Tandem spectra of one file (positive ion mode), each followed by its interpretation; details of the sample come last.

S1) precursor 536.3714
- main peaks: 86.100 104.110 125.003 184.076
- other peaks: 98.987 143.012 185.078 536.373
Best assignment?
Ion C27H55NO7P+, likely [M+H]+ of C27H54NO7P; structure open. Likely class: Glycerophospholipids. Observed at 2.9 min.
Chance of each structure for C27H54NO7P [M+H]+: CCCCCCC1CC1CCCCCCCCCC(=O)OCC(O)COP(=O)([O-])OCC[N+](C)(C)C, p=0.13; other, p=0.87
Peaks: m/z 184.076 C12H10NO+; m/z 536.373 precursor

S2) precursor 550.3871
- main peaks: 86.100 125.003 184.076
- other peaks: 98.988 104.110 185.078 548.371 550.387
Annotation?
The ion is C28H57NO7P+. Likely class: Glycerophospholipids. Observed at 3.0 min.
Peaks: m/z 184.076 C12H10NO+; m/z 550.387 precursor

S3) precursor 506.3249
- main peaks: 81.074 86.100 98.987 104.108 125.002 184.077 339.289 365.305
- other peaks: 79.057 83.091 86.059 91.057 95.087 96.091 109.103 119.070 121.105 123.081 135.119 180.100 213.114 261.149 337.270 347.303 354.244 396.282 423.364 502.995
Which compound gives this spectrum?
Ion formula probably C25H49NO7P+. Likely class: Glycerophospholipids. Observed at 2.8 min.
Peaks: m/z 86.059 C4H8NO+; m/z 95.087 C7H11+; m/z 104.108 C5H14NO+; m/z 119.070 C5H11O3+; m/z 123.081 C8H11O+; m/z 184.077 C12H10NO+; m/z 213.114 C11H17O4+; m/z 261.149 C16H21O3+; m/z 339.289 C21H39O3+ (loss of C4H10NO4P); m/z 365.305 C23H41O3+ (loss of C2H8NO4P)

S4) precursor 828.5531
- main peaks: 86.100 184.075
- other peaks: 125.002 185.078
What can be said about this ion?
phosphatidylcholine; PC 40:9; C48H78NO8P; [M+H]+. Observed at 4.6 min.

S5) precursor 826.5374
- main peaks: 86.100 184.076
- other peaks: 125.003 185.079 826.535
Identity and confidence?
phosphatidylcholine; PC 40:10; C48H76NO8P; [M+H]+. Sum composition; the individual chains are not resolved. Observed at 4.3 min.
Peaks: m/z 184.076 C12H10NO+; m/z 826.535 precursor

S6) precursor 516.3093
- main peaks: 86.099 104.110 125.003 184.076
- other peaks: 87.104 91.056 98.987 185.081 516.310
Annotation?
Lipid LPC 18:4 (C26H46NO7P, [M+H]+); chains and positions are not fixed. Observed at 2.6 min.
Peaks: m/z 184.076 C12H10NO+; m/z 516.310 precursor

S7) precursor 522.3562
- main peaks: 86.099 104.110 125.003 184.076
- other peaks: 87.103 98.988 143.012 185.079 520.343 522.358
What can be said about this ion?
The ion is C26H53NO7P+. Likely class: Glycerophospholipids. Observed at 3.0 min.
Peaks: m/z 184.076 C12H10NO+; m/z 522.358 precursor

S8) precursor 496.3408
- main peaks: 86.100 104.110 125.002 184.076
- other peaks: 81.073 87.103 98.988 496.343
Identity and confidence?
The ion is C24H51NO7P+. Likely class: Glycerophospholipids. Observed at 2.8 min.
Peaks: m/z 184.076 C12H10NO+; m/z 496.343 precursor

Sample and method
Organism: Mus musculus
Instrument: maXis
Sample: material: ear tissue
Title: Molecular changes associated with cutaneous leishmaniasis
